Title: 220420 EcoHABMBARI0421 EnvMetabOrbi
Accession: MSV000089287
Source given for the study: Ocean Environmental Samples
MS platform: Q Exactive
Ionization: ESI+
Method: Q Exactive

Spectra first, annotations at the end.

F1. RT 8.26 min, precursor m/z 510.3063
strong (>30%): 135.0806 [C9H11O+] 223.1332 [C13H19O3+] 267.1594 [C15H23O4+]
medium (5-30%): 89.0599 133.0860 161.0963 [C11H13O+] 179.1069 [C11H15O2+] 311.1857 [C17H27O5+]
weak (<5%): 107.0494 205.1230
F2. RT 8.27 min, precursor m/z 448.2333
strong (>30%): 129.0547 [C6H9O3+] 135.0806 [C9H11O+] 209.1175 [C12H17O3+]
medium (5-30%): 80.9480 82.9451 173.0964 [C12H13O+] 263.1281 [C15H19O4+] 315.0328 315.0638 425.0555
F3. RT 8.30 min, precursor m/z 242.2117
strong (>30%): 81.0701 [C6H9+] 83.0857 [C6H11+] 95.0856 [C7H11+] 97.1013 [C7H13+] 109.1013 [C8H13+] 123.1169 [C9H15+] 179.1795 [C13H23+ (CH5NO2 lost)] 189.1640 [C14H21+ (2 H2O + NH3 lost)] 242.2118 [precursor]
medium (5-30%): 225.1850 [C14H25O2+ (NH3 lost)]
F4. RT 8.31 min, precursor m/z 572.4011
strong (>30%): 131.0704 [C6H11O3+]
medium (5-30%): 103.0755 [C5H11O2+] 117.0910 [C6H13O2+] 175.1331 [C9H19O3+]
weak (<5%): 115.0756 189.1123 383.2798
F5. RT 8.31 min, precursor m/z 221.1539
strong (>30%): 203.1433 [C14H19O+ (H2O lost)] 221.1539 [precursor]
medium (5-30%): 90.9767 119.0856 [C9H11+] 161.1327 [C12H17+ (C2H4O2 lost)] 175.1485 [C13H19+ (CH2O2 lost)] 179.1432 [C12H19O+ (C2H2O lost)]
weak (<5%): 95.0858 [C7H11+] 145.1014 [C11H13+ (C3H8O2 lost)] 185.1330 [C14H17+ (2 H2O lost)]
F6. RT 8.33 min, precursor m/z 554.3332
strong (>30%): 89.0599 [C4H9O2+] 133.0861 [C6H13O3+] 135.0806 [C9H11O+] 223.1332 [C13H19O3+] 267.1595 [C15H23O4+] 311.1858 [C17H27O5+]
medium (5-30%): 133.0649 [C9H9O+] 161.0963 [C11H13O+] 205.1220 [C13H17O2+] 315.0033
F7. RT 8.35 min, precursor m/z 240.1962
strong (>30%): 81.0701 [C6H9+] 95.0857 [C7H11+] 121.1013 [C9H13+]
medium (5-30%): 93.0701 [C7H9+] 107.0857 [C8H11+] 109.1013 [C8H13+] 135.1170 [C10H15+] 187.1483 [C14H19+ (2 H2O + NH3 lost)] 223.1695 [C14H23O2+ (NH3 lost)] 240.1961 [precursor]
F8. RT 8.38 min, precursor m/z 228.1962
strong (>30%): 95.0857 [C7H11+] 228.1962 [precursor]
medium (5-30%): 81.0702 [C6H9+] 93.0700 [C7H9+] 119.0857 [C9H11+] 133.1013 [C10H13+ (C3H13NO2 lost)] 161.1328 [C12H17+ (CH9NO2 lost)] 179.1432 [C12H19O+ (CH7NO lost)] 196.1698 [C12H22NO+ (CH4O lost)] 211.1696 [C13H23O2+ (NH3 lost)]
F9. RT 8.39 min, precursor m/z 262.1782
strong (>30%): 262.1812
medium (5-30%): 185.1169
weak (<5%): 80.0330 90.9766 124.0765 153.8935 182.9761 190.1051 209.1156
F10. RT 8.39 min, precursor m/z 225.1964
strong (>30%): 100.1122 [C6H14N+] 225.1963 [precursor]
medium (5-30%): 143.1180 [C7H15N2O+ (C6H10 lost)]
weak (<5%): 83.0857 [C6H11+]
F11. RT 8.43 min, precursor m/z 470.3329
strong (>30%): 145.0861 [C7H13O3+]
medium (5-30%): 87.0443 [C4H7O2+] 117.0911 [C6H13O2+]
weak (<5%): 80.9481 115.0754 131.0706 175.1336 [C9H19O3+] 203.1279
F12. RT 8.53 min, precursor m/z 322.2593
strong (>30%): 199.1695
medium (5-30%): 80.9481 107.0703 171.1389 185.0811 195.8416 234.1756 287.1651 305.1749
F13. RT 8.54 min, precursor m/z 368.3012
strong (>30%): 117.0912 [C6H13O2+] 175.1331 [C9H19O3+]
medium (5-30%): 80.9480 101.0962 [C6H13O+] 115.0754 [C6H11O2+] 159.1381 [C9H19O2+] 233.1753 351.2747 [C18H39O6+ (NH3 lost)]
weak (<5%): 99.0805 [C6H11O+] 101.0599
F14. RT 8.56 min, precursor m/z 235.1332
strong (>30%): 235.1330 [precursor]
medium (5-30%): 123.0807 [C8H11O+] 151.0756 [C9H11O2+ (C5H8O lost)] 153.0916 [C9H13O2+ (C5H6O lost)] 175.1118 [C12H15O+ (C2H4O2 lost)] 207.1385 [C13H19O2+ (CO lost)] 217.1238 217.1588
weak (<5%): 101.0595 [C5H9O2+] 189.1275 [C13H17O+ (CH2O2 lost)]
F15. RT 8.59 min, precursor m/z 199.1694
strong (>30%): 81.0702 [C6H9+] 107.0856 [C8H11+ (C4H12O2 lost)] 163.1483 [C12H19+ (2 H2O lost)] 170.1779 199.1692 [precursor]
medium (5-30%): 93.0701 [C7H9+] 95.0856 [C7H11+] 121.1013 [C9H13+ (C3H10O2 lost)] 123.1171 [C9H15+ (C3H8O2 lost)] 141.1387
F16. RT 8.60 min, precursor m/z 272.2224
strong (>30%): 254.2117 [C15H28NO2+ (H2O lost)]
medium (5-30%): 95.0845 109.1013 [C8H13+] 121.1013 [C9H13+] 135.1170 [C10H15+] 152.1435 [C10H18N+] 191.1795 [C14H23+ (CH7NO3 lost)] 208.2062 [C14H26N+ (CH2O2 + H2O lost)] 236.2013 [C15H26NO+ (2 H2O lost)] 237.1850 [C15H25O2+ (H2O + NH3 lost)]
F17. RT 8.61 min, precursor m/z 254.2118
strong (>30%): 95.0856 [C7H11+] 208.2062 [C14H26N+ (CH2O2 lost)] 254.2121 [precursor]
medium (5-30%): 81.0701 [C6H9+] 109.1013 [C8H13+] 121.1014 [C9H13+] 135.1170 [C10H15+] 152.1437 [C10H18N+] 191.1797 [C14H23+ (CH5NO2 lost)] 236.2011 [C15H26NO+ (H2O lost)]
F18. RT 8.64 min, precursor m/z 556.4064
strong (>30%): 115.0755 [C6H11O2+] 117.0910 [C6H13O2+]
medium (5-30%): 97.0649 [C6H9O+] 175.1330 [C9H19O3+] 233.1745 [C12H25O4+] 315.0194
weak (<5%): 80.9481 87.0805 99.0810 314.9824
F19. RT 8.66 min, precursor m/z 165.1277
strong (>30%): 165.1277 [precursor]
medium (5-30%): 81.0701 [C6H9+ (C5H8O lost)] 105.0701 [C8H9+ (C3H8O lost)] 109.0650 [C7H9O+ (C4H8 lost)] 121.1013 [C9H13+ (C2H4O lost)]
weak (<5%): 93.0700 [C7H9+ (C4H8O lost)] 95.0857 [C7H11+ (C4H6O lost)] 119.0857 [C9H11+ (C2H6O lost)] 123.1169 [C9H15+ (C2H2O lost)] 147.1170 [C11H15+ (H2O lost)]
F20. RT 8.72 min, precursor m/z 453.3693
strong (>30%): 210.1855 [C13H24NO+]
medium (5-30%): 80.9481 91.0544 [C7H7+] 209.2014 [C13H25N2+] 227.2119 [C13H27N2O+] 315.0226 315.0556 417.3483 [C26H45N2O2+ (2 H2O lost)] 435.3580 [C26H47N2O3+ (H2O lost)] 453.3677 [precursor]

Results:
F1 (510.3063): Likely formula C27H40O8 ([M+NH4]+, ion C27H44NO8+). Class: Benzene and substituted derivatives.
Candidates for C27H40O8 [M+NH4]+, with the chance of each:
- CC(C)(c1ccc(OCCOCCOCCO)cc1)c1ccc(OCCOCCOCCO)cc1: 0.25
- CC(C)(c1ccc(OCCOCCO)cc1)c1ccc(OCCOCCOCCOCCO)cc1 (in silico): 0.08
- CCC(c1ccc(OCCOCCOCCO)cc1)c1ccc(OCCOCCOCCO)cc1: 0.04
- none of these: 0.63
F2 (448.2333): Likely formula C24H30O7 ([M+NH4]+, ion C24H34NO7+).
Candidates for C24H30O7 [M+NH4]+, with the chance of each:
- C=CC(=O)OCC(O)COc1ccc(C(C)(C)c2ccc(OCC(O)CO)cc2)cc1 (in silico): 0.20
- none of these: 0.80
F3 (242.2117): Ion formula C14H28NO2+; adduct and structure open.
F4 (572.4011): Likely formula C27H54O11 ([M+NH4]+, ion C27H58NO11+). Class: Organooxygen compounds.
Candidates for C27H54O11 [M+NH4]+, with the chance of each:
- CC(O)COC(C)COC(C)COC(C)COC(C)COC(C)COC(C)COC(C)COC(C)C(=O)O (in silico): 0.21
- CC(O)COC(C)COC(C)COC(C)C(=O)OC(C)COC(C)COC(C)COC(C)COC(C)CO: 0.06
- CC(O)COC(C)COC(C)COC(C)COC(C)COC(C)COC(C)COC(C)COCCC(=O)O: 0.04
- none of these: 0.69
F5 (221.1539): Ion formula C14H21O2+; adduct and structure open.
F6 (554.3332): Likely formula C29H44O9 ([M+NH4]+, ion C29H48NO9+). Class: Benzene and substituted derivatives.
Candidates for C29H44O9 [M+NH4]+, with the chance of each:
- CC(C)(c1ccc(OCCOCCOCCO)cc1)c1ccc(OCCOCCOCCOCCO)cc1 (in silico): 0.16
- CC(C)(c1ccc(OCCOCCOCCO)cc1)c1ccc(OCCOCCOCCO)c(CCO)c1: 0.06
- none of these: 0.78
F7 (240.1962): Ion formula C14H26NO2+; adduct and structure open.
F8 (228.1962): Likely formula C13H25NO2 ([M+H]+, ion C13H26NO2+).
F9 (262.1782): No confident match or formula.
F10 (225.1964): C13H24N2O, seen as [M+H]+; assigned to Dicyclohexylurea, O=C(NC1CCCCC1)NC1CCCCC1. Class: Organic carbonic acids and derivatives.
Candidates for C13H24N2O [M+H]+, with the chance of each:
- Dicyclohexylurea, O=C(NC1CCCCC1)NC1CCCCC1: 0.98
- none of these: 0.02
F11 (470.3329): Likely formula C22H44O9 ([M+NH4]+, ion C22H48NO9+).
F12 (322.2593): No annotation.
F13 (368.3012): Likely formula C18H38O6 ([M+NH4]+, ion C18H42NO6+). Class: Organooxygen compounds.
Candidates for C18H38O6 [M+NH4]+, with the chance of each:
- CCCOCC(C)OCC(C)OCC(C)OCC(C)OCC(C)O: 0.16
- CC(O)COC(C)COC(C)COC(C)COC(C)COC(C)C (in silico): 0.13
- CCCOC(C)COC(C)COC(C)COC(C)COC(C)CO: 0.11
- CCCOCCCOCCCOCCCOCCCOCCCO: 0.10
- none of these: 0.50
F14 (235.1332): Ion formula C14H19O3+; adduct and structure open.
F15 (199.1694): Ion formula C12H23O2+; adduct and structure open. Possibly an in-source product of F12.
F16 (272.2224): Likely formula C15H29NO3 ([M+H]+, ion C15H30NO3+).
Candidates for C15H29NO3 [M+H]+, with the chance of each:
- 15-amino-15-oxopentadecanoic acid, NC(=O)CCCCCCCCCCCCCC(=O)O (in silico): 0.16
- none of these: 0.84
F17 (254.2118): Ion formula C15H28NO2+; adduct and structure open.
F18 (556.4064): Likely formula C27H54O10 ([M+NH4]+, ion C27H58NO10+).
F19 (165.1277): Ion formula C11H17O+; adduct and structure open.
F20 (453.3693): Best ion formula, uncertain: C26H49N2O4+.
